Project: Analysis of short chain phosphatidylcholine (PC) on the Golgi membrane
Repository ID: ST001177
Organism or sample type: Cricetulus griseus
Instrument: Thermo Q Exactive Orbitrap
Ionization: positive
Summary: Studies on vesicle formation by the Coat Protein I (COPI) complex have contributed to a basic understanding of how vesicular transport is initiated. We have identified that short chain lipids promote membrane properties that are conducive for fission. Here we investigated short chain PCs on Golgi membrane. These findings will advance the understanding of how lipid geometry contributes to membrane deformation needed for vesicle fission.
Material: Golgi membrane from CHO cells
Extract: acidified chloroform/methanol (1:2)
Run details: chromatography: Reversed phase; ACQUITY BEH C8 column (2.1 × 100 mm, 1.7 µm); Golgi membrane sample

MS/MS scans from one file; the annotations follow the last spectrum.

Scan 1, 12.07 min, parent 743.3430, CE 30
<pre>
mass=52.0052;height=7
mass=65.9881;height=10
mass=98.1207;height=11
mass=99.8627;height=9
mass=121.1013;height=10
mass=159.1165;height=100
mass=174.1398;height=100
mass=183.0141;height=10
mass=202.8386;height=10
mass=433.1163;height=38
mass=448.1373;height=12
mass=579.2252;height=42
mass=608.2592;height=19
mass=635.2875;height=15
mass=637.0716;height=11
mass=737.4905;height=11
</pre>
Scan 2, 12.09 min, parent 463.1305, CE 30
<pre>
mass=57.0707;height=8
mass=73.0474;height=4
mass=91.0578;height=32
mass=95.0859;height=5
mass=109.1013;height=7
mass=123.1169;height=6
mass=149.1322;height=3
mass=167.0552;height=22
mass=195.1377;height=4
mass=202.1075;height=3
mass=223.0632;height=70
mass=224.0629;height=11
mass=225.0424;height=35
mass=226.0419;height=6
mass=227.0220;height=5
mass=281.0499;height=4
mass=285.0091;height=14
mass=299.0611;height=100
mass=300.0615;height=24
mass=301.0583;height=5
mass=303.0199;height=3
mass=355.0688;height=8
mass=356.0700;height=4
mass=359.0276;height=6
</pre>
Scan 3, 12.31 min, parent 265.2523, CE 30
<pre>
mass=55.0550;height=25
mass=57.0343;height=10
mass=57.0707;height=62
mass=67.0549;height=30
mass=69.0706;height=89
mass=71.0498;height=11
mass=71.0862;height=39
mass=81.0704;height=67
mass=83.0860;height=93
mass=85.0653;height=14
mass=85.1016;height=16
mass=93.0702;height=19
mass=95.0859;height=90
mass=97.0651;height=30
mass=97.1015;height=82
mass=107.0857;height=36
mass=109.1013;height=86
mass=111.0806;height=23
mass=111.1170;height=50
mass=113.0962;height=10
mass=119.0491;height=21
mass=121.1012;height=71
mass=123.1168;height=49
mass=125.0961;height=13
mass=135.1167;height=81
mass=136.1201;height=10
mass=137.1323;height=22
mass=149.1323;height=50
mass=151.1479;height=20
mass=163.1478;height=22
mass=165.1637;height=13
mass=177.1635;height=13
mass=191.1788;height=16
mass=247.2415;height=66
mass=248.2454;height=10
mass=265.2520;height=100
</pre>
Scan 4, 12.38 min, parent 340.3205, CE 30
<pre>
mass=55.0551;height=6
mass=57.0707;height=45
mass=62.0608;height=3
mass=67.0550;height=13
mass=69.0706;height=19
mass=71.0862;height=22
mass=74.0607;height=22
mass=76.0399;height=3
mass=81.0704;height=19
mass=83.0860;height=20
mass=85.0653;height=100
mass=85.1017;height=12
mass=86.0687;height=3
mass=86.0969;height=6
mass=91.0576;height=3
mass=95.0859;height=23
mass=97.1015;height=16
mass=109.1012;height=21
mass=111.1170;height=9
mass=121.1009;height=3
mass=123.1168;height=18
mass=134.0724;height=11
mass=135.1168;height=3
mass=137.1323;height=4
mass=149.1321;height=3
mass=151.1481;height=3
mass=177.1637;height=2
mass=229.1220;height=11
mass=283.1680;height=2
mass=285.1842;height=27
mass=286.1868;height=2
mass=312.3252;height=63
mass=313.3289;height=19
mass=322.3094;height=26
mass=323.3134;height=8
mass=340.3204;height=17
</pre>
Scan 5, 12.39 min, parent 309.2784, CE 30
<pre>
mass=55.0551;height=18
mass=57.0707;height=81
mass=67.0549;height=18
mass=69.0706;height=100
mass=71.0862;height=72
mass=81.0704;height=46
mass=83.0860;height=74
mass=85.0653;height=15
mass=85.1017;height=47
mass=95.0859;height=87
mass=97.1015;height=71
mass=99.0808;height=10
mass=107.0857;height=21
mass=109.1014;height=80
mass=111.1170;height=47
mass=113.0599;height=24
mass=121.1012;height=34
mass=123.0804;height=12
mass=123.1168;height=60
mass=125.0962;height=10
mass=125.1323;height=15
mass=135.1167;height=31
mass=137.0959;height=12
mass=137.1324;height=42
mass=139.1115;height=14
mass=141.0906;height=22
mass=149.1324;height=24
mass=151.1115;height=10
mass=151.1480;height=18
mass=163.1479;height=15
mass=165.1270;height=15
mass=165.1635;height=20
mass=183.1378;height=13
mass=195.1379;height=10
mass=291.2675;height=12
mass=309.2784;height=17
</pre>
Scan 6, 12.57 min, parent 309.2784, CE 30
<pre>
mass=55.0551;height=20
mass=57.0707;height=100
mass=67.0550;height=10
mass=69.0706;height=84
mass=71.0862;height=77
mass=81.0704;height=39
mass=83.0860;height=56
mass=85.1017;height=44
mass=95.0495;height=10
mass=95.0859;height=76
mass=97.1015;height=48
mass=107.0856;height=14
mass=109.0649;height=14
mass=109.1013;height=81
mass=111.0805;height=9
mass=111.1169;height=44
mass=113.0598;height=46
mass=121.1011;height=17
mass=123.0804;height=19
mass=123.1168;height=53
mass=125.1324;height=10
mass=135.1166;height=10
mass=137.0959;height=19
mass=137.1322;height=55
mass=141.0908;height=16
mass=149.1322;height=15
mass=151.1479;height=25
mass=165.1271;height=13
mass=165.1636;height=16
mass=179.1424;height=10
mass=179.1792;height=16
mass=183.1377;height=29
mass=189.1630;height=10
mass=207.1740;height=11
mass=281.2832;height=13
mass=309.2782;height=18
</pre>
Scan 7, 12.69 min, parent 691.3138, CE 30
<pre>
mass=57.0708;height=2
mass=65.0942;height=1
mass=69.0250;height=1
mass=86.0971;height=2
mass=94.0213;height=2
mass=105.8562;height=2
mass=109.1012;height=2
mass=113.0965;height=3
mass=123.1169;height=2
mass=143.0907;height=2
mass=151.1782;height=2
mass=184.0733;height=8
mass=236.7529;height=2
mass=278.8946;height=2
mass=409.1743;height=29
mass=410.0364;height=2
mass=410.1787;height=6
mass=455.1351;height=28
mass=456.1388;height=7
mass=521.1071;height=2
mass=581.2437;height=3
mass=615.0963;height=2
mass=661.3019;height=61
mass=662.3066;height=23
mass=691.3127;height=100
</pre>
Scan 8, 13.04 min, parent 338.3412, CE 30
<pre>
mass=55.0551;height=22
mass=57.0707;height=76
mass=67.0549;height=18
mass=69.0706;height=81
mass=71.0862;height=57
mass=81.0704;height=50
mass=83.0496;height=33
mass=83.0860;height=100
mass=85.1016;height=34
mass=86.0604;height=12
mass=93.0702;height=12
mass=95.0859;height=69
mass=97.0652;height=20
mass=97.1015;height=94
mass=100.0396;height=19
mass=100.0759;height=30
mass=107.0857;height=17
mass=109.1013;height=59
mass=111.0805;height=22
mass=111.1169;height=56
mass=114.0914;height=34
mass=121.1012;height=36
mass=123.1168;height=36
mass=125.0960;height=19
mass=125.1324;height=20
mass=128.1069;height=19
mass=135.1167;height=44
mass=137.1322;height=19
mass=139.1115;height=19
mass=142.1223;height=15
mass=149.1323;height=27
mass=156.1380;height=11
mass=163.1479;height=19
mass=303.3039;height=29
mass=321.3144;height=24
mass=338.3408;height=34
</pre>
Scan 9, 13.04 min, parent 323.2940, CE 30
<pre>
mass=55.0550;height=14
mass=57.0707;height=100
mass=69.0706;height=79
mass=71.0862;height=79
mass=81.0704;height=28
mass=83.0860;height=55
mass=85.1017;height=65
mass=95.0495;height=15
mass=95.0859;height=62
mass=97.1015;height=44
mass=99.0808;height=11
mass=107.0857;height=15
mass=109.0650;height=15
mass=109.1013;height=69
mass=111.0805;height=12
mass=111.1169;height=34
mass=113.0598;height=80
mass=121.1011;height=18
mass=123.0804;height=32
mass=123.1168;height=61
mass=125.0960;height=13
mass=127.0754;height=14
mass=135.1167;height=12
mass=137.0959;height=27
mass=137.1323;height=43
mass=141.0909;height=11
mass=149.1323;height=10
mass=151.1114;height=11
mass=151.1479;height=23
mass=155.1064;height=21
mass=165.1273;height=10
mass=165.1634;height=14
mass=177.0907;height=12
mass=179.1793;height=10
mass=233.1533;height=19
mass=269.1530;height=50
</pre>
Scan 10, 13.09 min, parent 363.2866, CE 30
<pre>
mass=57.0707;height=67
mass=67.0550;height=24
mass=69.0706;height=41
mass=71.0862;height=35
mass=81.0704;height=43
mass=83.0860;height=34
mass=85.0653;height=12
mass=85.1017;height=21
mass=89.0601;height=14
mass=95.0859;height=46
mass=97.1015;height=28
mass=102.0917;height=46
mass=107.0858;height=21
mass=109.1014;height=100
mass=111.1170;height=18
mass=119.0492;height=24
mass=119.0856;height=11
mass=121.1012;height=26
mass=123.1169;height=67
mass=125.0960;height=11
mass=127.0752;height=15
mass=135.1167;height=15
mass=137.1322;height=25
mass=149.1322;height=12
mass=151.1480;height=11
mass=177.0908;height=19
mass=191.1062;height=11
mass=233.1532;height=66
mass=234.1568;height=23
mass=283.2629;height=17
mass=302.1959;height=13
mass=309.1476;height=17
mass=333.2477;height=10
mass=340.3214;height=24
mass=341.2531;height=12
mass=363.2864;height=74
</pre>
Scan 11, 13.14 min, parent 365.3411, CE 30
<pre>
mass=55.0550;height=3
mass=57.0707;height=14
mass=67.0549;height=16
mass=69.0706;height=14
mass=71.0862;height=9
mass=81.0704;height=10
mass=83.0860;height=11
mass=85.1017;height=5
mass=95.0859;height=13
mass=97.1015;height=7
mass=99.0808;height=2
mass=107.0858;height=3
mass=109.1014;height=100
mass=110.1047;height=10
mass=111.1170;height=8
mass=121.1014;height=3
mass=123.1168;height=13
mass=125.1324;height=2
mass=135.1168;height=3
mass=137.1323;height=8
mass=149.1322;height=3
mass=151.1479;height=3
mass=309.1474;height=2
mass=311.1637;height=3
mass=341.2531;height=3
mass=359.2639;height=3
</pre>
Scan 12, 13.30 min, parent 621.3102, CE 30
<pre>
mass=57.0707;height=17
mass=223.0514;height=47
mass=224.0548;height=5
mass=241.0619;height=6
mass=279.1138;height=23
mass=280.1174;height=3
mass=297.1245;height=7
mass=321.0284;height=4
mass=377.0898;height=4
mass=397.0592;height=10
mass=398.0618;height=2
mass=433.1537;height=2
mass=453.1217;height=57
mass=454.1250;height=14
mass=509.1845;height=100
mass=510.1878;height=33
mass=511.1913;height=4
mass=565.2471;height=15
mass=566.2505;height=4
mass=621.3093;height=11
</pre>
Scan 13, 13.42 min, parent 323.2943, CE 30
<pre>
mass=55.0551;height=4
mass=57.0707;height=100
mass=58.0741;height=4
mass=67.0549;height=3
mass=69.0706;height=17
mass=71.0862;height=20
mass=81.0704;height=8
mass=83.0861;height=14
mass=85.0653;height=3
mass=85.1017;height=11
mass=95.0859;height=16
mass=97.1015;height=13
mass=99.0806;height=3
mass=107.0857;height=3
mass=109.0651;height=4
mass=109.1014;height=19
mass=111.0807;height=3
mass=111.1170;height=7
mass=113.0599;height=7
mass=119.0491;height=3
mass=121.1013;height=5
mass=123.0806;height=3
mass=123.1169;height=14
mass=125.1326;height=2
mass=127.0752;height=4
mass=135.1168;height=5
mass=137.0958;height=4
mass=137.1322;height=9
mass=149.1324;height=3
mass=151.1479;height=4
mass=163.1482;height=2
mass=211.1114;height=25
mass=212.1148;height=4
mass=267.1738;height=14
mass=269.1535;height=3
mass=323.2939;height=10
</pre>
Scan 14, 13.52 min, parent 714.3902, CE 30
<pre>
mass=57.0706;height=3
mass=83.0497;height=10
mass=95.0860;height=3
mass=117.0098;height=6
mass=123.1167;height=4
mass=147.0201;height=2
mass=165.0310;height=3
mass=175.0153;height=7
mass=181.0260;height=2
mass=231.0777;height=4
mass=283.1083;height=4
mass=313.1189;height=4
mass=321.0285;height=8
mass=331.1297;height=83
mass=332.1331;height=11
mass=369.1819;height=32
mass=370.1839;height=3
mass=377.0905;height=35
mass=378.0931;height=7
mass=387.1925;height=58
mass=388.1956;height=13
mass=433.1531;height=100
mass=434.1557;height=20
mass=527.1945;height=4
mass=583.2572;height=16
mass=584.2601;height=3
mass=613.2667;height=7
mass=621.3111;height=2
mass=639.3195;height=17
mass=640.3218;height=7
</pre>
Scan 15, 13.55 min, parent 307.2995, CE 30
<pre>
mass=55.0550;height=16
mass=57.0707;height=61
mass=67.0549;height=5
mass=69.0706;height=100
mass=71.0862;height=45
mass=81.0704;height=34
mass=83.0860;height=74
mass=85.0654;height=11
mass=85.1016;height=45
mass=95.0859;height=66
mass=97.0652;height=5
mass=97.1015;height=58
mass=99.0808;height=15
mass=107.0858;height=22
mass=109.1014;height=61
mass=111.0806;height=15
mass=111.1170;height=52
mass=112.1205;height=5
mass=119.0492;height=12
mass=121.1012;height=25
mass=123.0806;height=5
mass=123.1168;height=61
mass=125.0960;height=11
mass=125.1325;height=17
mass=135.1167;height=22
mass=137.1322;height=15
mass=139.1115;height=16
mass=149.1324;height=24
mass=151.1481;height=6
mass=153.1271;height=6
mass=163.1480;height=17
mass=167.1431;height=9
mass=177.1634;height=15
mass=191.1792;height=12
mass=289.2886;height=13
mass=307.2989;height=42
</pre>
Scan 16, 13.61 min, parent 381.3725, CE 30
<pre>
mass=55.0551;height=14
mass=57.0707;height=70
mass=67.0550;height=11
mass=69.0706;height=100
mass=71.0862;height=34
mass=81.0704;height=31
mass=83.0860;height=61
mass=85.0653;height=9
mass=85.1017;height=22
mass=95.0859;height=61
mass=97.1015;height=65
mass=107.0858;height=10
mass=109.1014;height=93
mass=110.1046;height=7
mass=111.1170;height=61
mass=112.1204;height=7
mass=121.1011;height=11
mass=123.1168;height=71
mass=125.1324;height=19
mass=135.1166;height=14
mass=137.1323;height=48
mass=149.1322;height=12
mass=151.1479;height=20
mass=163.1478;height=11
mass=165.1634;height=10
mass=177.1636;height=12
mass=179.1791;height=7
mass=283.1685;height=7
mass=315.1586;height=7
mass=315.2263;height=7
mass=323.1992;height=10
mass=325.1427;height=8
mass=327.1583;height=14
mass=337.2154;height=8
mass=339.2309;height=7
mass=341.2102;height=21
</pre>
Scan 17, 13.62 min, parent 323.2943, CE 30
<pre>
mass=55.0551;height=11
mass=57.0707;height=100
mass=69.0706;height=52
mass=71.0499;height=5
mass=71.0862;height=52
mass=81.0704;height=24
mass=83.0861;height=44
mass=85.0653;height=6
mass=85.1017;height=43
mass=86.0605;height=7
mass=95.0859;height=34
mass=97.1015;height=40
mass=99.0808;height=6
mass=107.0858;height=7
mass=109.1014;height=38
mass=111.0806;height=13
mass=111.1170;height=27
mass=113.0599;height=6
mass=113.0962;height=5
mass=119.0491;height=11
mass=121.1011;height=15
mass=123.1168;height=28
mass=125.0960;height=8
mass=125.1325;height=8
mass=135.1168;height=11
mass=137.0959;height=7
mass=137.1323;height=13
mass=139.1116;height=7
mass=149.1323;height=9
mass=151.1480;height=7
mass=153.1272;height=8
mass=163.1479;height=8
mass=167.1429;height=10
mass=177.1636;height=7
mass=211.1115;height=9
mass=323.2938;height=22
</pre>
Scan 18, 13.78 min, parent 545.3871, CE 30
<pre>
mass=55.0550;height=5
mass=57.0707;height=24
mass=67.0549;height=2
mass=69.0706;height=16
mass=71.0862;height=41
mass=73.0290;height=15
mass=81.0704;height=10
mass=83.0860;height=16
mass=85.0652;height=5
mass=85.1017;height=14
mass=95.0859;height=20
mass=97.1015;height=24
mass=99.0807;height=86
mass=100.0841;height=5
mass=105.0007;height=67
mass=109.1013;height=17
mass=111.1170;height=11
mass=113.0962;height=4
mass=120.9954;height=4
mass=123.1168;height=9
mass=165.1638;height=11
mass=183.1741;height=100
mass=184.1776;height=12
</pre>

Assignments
1 (743.3430): No annotation.
2 (463.1305): Composition C23H22F3N2O3S+; not identified further. (p = 0.99).
Annotated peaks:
  355.0688 = C19H10F3N2O2+
  301.0583 = C16H8F3N2O+
  299.0611 = C16H13NO3S+•
  109.1013 = C8H13+
  95.0859 = C7H11+
  91.0578 = C4H11S+
  57.0707 = C4H9+
3 (265.2523): Composition C18H33O+; not identified further.
Annotated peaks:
  265.2520 = C18H33O+ precursor
  247.2415 = C18H31+
  177.1635 = C13H21+
  165.1637 = C12H21+
  163.1478 = C12H19+
  151.1479 = C11H19+
  149.1323 = C11H17+
  137.1323 = C10H17+
  135.1167 = C10H15+
  125.0961 = C8H13O+
  121.1012 = C9H13+
  113.0962 = C7H13O+
  111.1170 = C8H15+
  111.0806 = C7H11O+
  109.1013 = C8H13+
  107.0857 = C8H11+
  97.1015 = C7H13+
  97.0651 = C6H9O+
  95.0859 = C7H11+
  93.0702 = C7H9+
  85.1016 = C6H13+
  85.0653 = C5H9O+
  83.0860 = C6H11+
  81.0704 = C6H9+
  71.0862 = C5H11+
  71.0498 = C4H7O+
  69.0706 = C5H9+
  67.0549 = C5H7+
  57.0707 = C4H9+
  57.0343 = C3H5O+
  55.0550 = C4H7+
4 (340.3205): Composition C21H42NO2+; not identified further.
Annotated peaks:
  340.3204 = C21H42NO2+ precursor
  111.1170 = C8H15+
  109.1012 = C8H13+
  97.1015 = C7H13+
  95.0859 = C7H11+
  86.0969 = C5H12N+
  85.1017 = C6H13+
  85.0653 = C5H9O+
  83.0860 = C6H11+
  81.0704 = C6H9+
  74.0607 = C3H8NO+
  71.0862 = C5H11+
  69.0706 = C5H9+
  67.0550 = C5H7+
  57.0707 = C4H9+
  55.0551 = C4H7+
5 (309.2784): Composition C20H37O2+; not identified further. Class: Fatty Acyls. (p = 1.00).
Annotated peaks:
  309.2784 = C20H37O2+ precursor
  195.1379 = C12H19O2+
  183.1378 = C11H19O2+
  165.1635 = C12H21+
  165.1270 = C11H17O+
  163.1479 = C12H19+
  151.1480 = C11H19+
  151.1115 = C10H15O+
  149.1324 = C11H17+
  141.0906 = C8H13O2+
  139.1115 = C9H15O+
  137.1324 = C10H17+
  137.0959 = C9H13O+
  135.1167 = C10H15+
  125.1323 = C9H17+
  125.0962 = C8H13O+
  123.0804 = C8H11O+
  121.1012 = C9H13+
  113.0599 = C6H9O2+
  111.1170 = C8H15+
  109.1014 = C8H13+
  107.0857 = C8H11+
  99.0808 = C6H11O+
  97.1015 = C7H13+
  95.0859 = C7H11+
  85.1017 = C6H13+
  85.0653 = C5H9O+
  83.0860 = C6H11+
  81.0704 = C6H9+
  71.0862 = C5H11+
  69.0706 = C5H9+
  67.0549 = C5H7+
  57.0707 = C4H9+
  55.0551 = C4H7+
6 (309.2784): Composition C20H37O2+; not identified further.
Annotated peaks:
  309.2782 = C20H37O2+ precursor
  207.1740 = C14H23O+
  183.1377 = C11H19O2+
  179.1792 = C13H23+
  179.1424 = C12H19O+
  165.1636 = C12H21+
  165.1271 = C11H17O+
  151.1479 = C11H19+
  149.1322 = C11H17+
  141.0908 = C8H13O2+
  137.1322 = C10H17+
  137.0959 = C9H13O+
  135.1166 = C10H15+
  125.1324 = C9H17+
  123.0804 = C8H11O+
  121.1011 = C9H13+
  113.0598 = C6H9O2+
  111.1169 = C8H15+
  111.0805 = C7H11O+
  109.1013 = C8H13+
  109.0649 = C7H9O+
  107.0856 = C8H11+
  97.1015 = C7H13+
  95.0859 = C7H11+
  95.0495 = C6H7O+
  85.1017 = C6H13+
  83.0860 = C6H11+
  81.0704 = C6H9+
  71.0862 = C5H11+
  69.0706 = C5H9+
  67.0550 = C5H7+
  57.0707 = C4H9+
  55.0551 = C4H7+
7 (691.3138): Unassigned.
8 (338.3412): Composition C22H44NO+; not identified further. Class: Fatty Acyls. (p = 1.00).
Annotated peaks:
  338.3408 = C22H44NO+ precursor
  163.1479 = C12H19+
  156.1380 = C9H18NO+
  149.1323 = C11H17+
  142.1223 = C8H16NO+
  139.1115 = C9H15O+
  137.1322 = C10H17+
  135.1167 = C10H15+
  128.1069 = C7H14NO+
  125.1324 = C9H17+
  125.0960 = C8H13O+
  121.1012 = C9H13+
  114.0914 = C6H12NO+
  111.1169 = C8H15+
  111.0805 = C7H11O+
  109.1013 = C8H13+
  107.0857 = C8H11+
  100.0759 = C5H10NO+
  97.1015 = C7H13+
  97.0652 = C6H9O+
  95.0859 = C7H11+
  93.0702 = C7H9+
  86.0604 = C4H8NO+
  85.1016 = C6H13+
  83.0860 = C6H11+
  83.0496 = C5H7O+
  81.0704 = C6H9+
  71.0862 = C5H11+
  69.0706 = C5H9+
  67.0549 = C5H7+
  57.0707 = C4H9+
  55.0551 = C4H7+
9 (323.2940): Composition C21H39O2+; not identified further. (p = 1.00).
Annotated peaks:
  179.1793 = C13H23+
  165.1634 = C12H21+
  165.1273 = C11H17O+
  155.1064 = C9H15O2+
  151.1479 = C11H19+
  151.1114 = C10H15O+
  149.1323 = C11H17+
  141.0909 = C8H13O2+
  137.1323 = C10H17+
  137.0959 = C9H13O+
  135.1167 = C10H15+
  127.0754 = C7H11O2+
  125.0960 = C8H13O+
  123.0804 = C8H11O+
  121.1011 = C9H13+
  113.0598 = C6H9O2+
  111.1169 = C8H15+
  111.0805 = C7H11O+
  109.1013 = C8H13+
  109.0650 = C7H9O+
  107.0857 = C8H11+
  99.0808 = C6H11O+
  97.1015 = C7H13+
  95.0859 = C7H11+
  95.0495 = C6H7O+
  85.1017 = C6H13+
  83.0860 = C6H11+
  81.0704 = C6H9+
  71.0862 = C5H11+
  69.0706 = C5H9+
  57.0707 = C4H9+
  55.0550 = C4H7+
10 (363.2866): Composition C21H40NaO3+; not identified further. This ion alone may not settle the call. (p = 0.95).
Annotated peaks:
  363.2864 = C21H40NaO3+ precursor
  283.2629 = C18H35O2+
  151.1480 = C11H19+
  149.1322 = C11H17+
  137.1322 = C10H17+
  135.1167 = C10H15+
  127.0752 = C7H11O2+
  125.0960 = C8H13O+
  121.1012 = C9H13+
  119.0856 = C9H11+
  111.1170 = C8H15+
  109.1014 = C8H13+
  107.0858 = C8H11+
  97.1015 = C7H13+
  95.0859 = C7H11+
  85.1017 = C6H13+
  85.0653 = C5H9O+
  83.0860 = C6H11+
  81.0704 = C6H9+
  71.0862 = C5H11+
  69.0706 = C5H9+
  67.0550 = C5H7+
  57.0707 = C4H9+
11 (365.3411): Composition C24H45O2+; not identified further. Class: Fatty Acyls. (p = 0.97).
Annotated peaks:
  137.1323 = C10H17+
  111.1170 = C8H15+
  109.1014 = C8H13+
  97.1015 = C7H13+
  95.0859 = C7H11+
  85.1017 = C6H13+
  83.0860 = C6H11+
  81.0704 = C6H9+
  71.0862 = C5H11+
  69.0706 = C5H9+
  67.0549 = C5H7+
  57.0707 = C4H9+
12 (621.3102): C33H51O7P2+; most likely C33H50O7P2 as [M+H]+. No structure assigned.
Chance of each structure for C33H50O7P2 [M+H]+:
  CC(C)(C)c1ccc(OP2OCC3(CO2)COP(=O)(Oc2ccc(C(C)(C)C)cc2C(C)(C)C)OC3)c(C(C)(C)C)c1, p=45%
  other, p=55%
Annotated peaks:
  621.3093 = C33H51O7P2+ precursor
  565.2471 = C29H43O7P2+
  509.1845 = C25H35O7P2+
  321.0284 = C11H15O7P2+
  297.1245 = C15H22O4P+
  223.0514 = C11H12O3P+
  57.0707 = C4H9+
13 (323.2943): Composition C21H39O2+; not identified further. (p = 1.00).
Annotated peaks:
  323.2939 = C21H39O2+ precursor
  137.1322 = C10H17+
  135.1168 = C10H15+
  121.1013 = C9H13+
  113.0599 = C6H9O2+
  111.1170 = C8H15+
  109.1014 = C8H13+
  97.1015 = C7H13+
  95.0859 = C7H11+
  85.1017 = C6H13+
  83.0861 = C6H11+
  81.0704 = C6H9+
  71.0862 = C5H11+
  69.0706 = C5H9+
  57.0707 = C4H9+
  55.0551 = C4H7+
14 (714.3902): Unknown.
15 (307.2995): Composition C21H39O+; not identified further. (p = 0.99).
Annotated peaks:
  307.2989 = C21H39O+ precursor
  289.2886 = C21H37+
  191.1792 = C14H23+
  177.1634 = C13H21+
  167.1431 = C11H19O+
  163.1480 = C12H19+
  153.1271 = C10H17O+
  151.1481 = C11H19+
  149.1324 = C11H17+
  139.1115 = C9H15O+
  137.1322 = C10H17+
  135.1167 = C10H15+
  125.1325 = C9H17+
  125.0960 = C8H13O+
  123.0806 = C8H11O+
  121.1012 = C9H13+
  111.1170 = C8H15+
  111.0806 = C7H11O+
  109.1014 = C8H13+
  107.0858 = C8H11+
  99.0808 = C6H11O+
  97.1015 = C7H13+
  97.0652 = C6H9O+
  95.0859 = C7H11+
  85.1016 = C6H13+
  85.0654 = C5H9O+
  83.0860 = C6H11+
  81.0704 = C6H9+
  71.0862 = C5H11+
  69.0706 = C5H9+
  67.0549 = C5H7+
  57.0707 = C4H9+
  55.0550 = C4H7+
16 (381.3725): C25H49O2+; most likely C25H48O2 as [M+H]+. No structure assigned.
Annotated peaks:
  179.1791 = C13H23+
  177.1636 = C13H21+
  165.1634 = C12H21+
  163.1478 = C12H19+
  151.1479 = C11H19+
  149.1322 = C11H17+
  137.1323 = C10H17+
  135.1166 = C10H15+
  125.1324 = C9H17+
  121.1011 = C9H13+
  111.1170 = C8H15+
  109.1014 = C8H13+
  107.0858 = C8H11+
  97.1015 = C7H13+
  95.0859 = C7H11+
  85.1017 = C6H13+
  85.0653 = C5H9O+
  83.0860 = C6H11+
  81.0704 = C6H9+
  71.0862 = C5H11+
  69.0706 = C5H9+
  67.0550 = C5H7+
  57.0707 = C4H9+
  55.0551 = C4H7+
17 (323.2943): Composition C21H39O2+; not identified further.
Annotated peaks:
  323.2938 = C21H39O2+ precursor
  177.1636 = C13H21+
  167.1429 = C11H19O+
  163.1479 = C12H19+
  153.1272 = C10H17O+
  151.1480 = C11H19+
  149.1323 = C11H17+
  139.1116 = C9H15O+
  137.1323 = C10H17+
  137.0959 = C9H13O+
  135.1168 = C10H15+
  125.1325 = C9H17+
  125.0960 = C8H13O+
  121.1011 = C9H13+
  113.0962 = C7H13O+
  113.0599 = C6H9O2+
  111.1170 = C8H15+
  111.0806 = C7H11O+
  109.1014 = C8H13+
  107.0858 = C8H11+
  99.0808 = C6H11O+
  97.1015 = C7H13+
  95.0859 = C7H11+
  85.1017 = C6H13+
  85.0653 = C5H9O+
  83.0861 = C6H11+
  81.0704 = C6H9+
  71.0862 = C5H11+
  71.0499 = C4H7O+
  69.0706 = C5H9+
  57.0707 = C4H9+
  55.0551 = C4H7+
18 (545.3871): Composition C30H57O6S+; not identified further. Class: Carboxylic acids and derivatives. (p = 0.96).
Annotated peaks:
  183.1741 = C12H23O+
  165.1638 = C12H21+
  111.1170 = C8H15+
  109.1013 = C8H13+
  105.0007 = C3H5O2S+
  99.0807 = C6H11O+
  97.1015 = C7H13+
  95.0859 = C7H11+
  85.1017 = C6H13+
  85.0652 = C5H9O+
  83.0860 = C6H11+
  81.0704 = C6H9+
  73.0290 = C3H5O2+
  71.0862 = C5H11+
  69.0706 = C5H9+
  57.0707 = C4H9+
  55.0550 = C4H7+
